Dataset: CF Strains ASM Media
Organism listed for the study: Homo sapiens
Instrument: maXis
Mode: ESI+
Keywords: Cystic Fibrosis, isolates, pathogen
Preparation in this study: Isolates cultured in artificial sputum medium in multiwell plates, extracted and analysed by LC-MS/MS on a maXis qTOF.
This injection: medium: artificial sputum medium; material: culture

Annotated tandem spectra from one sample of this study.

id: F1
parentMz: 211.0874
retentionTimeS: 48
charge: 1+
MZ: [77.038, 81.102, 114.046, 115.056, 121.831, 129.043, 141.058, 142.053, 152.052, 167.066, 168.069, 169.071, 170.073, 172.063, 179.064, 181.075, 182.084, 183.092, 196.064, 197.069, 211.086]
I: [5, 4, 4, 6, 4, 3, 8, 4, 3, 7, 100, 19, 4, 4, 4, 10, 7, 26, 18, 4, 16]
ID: Pyocyanin, C13H10N2O, [M+H]+, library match (level 2). SMILES Cn1c2cccc(=O)c-2nc2ccccc21 The isomer 2-Methoxyphenazine (COc1ccc2nc3ccccc3nc2c1) fits about as well.
Assigned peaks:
  77.038 C6H5+
  181.075 C12H9N2+ (loss of CH2O)
  183.092 C12H11N2+ (loss of CO)
  211.086 precursor

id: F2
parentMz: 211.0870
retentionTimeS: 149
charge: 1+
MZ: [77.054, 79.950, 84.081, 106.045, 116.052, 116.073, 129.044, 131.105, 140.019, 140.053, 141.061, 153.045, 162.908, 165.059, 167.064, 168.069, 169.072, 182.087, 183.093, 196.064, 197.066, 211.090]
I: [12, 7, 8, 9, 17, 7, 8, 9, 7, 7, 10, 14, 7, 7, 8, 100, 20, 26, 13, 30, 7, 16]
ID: Ion C13H11N2O+, likely [M+H]+ of C13H10N2O; structure open. Estimated probability 0.92.
Assigned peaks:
  129.044 C8H5N2+ (loss of C5H6O)
  183.093 C12H11N2+ (loss of CO)
Possible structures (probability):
  1-Methoxyphenazine, COc1cccc2nc3ccccc3nc12 as [M+H]+, p=0.06
  C[n+]1c2ccccc2nc2cc(O)ccc21 as [M]+, p=0.05
  Pyocyanin, C[n+]1c2ccccc2nc2c([O-])cccc21 as [M+H]+, p=0.05
  none of these, p=0.84

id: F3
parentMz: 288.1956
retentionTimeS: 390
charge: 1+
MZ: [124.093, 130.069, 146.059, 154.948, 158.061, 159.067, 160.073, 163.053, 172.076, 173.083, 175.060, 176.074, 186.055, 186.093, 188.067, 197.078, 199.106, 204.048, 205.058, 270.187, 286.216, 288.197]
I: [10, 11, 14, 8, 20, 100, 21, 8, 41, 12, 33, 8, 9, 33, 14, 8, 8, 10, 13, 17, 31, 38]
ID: The ion is C18H26NO2+. Class: Quinolines and derivatives. Estimated probability 0.99.
Assigned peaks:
  146.059 C9H8NO+
  158.061 C10H8NO+
  172.076 C11H10NO+
  186.093 C12H12NO+
  270.187 C18H24NO+ (loss of H2O)
  288.197 precursor

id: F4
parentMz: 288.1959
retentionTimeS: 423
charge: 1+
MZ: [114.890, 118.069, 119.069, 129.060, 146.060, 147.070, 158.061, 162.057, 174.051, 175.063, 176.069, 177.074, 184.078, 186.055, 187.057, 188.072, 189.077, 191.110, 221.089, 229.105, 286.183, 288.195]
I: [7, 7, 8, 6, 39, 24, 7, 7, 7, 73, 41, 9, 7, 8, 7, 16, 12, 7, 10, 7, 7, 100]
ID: The ion is C18H26NO2+. Class: Quinolines and derivatives. Estimated probability 0.98.
Assigned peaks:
  146.060 C9H8NO+
  158.061 C10H8NO+
  176.069 C10H10NO2+
  188.072 C11H10NO2+
  288.195 precursor

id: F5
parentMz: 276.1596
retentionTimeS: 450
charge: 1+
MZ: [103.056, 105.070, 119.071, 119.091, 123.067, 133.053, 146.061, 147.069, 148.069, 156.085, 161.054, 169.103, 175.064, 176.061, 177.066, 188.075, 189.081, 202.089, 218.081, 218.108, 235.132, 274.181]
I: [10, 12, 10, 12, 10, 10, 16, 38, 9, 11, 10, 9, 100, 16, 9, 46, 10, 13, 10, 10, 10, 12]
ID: Ion C16H22NO3+, likely [M+H]+ of C16H21NO3; structure open. Estimated probability 0.90.
Assigned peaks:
  105.070 C8H9+
  119.071 C5H11O3+
  146.061 C9H8NO+
  218.081 C12H12NO3+ (loss of C4H10)
  235.132 C14H19O3+ (loss of C2H3N)

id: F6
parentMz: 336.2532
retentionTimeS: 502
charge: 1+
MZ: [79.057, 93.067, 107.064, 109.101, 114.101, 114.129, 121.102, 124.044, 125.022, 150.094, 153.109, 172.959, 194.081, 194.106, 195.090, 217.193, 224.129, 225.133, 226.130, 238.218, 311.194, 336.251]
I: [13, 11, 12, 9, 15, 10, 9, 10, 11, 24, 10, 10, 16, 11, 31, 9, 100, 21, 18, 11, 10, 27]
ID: The ion is C20H34NO3+. Class: Fatty Acyls. Estimated probability 0.95.
Assigned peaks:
  109.101 C8H13+
  121.102 C9H13+
  125.022 C6H5O3+
  194.081 C10H12NO3+
  224.129 C12H18NO3+
  238.218 C15H28NO+ (loss of C5H6O2)
  336.251 precursor

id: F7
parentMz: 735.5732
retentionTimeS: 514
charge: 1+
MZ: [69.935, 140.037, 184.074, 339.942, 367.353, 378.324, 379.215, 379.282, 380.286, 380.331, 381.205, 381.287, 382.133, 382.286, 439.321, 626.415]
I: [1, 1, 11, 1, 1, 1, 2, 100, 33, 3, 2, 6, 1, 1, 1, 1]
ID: The ion is C42H80NaO8+. Class: Glycerolipids. Estimated probability 0.95.

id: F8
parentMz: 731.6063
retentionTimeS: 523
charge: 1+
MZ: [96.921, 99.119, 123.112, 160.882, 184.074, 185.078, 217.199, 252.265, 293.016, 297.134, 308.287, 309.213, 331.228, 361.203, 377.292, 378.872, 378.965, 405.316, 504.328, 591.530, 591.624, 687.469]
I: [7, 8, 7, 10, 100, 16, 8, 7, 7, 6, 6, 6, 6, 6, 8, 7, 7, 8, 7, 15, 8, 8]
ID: Lipid: SM 36:1;O2 (C41H83N2O6P, [M+H]+).
Assigned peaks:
  184.074 C5H15NO4P+
  405.316 C22H46O4P+
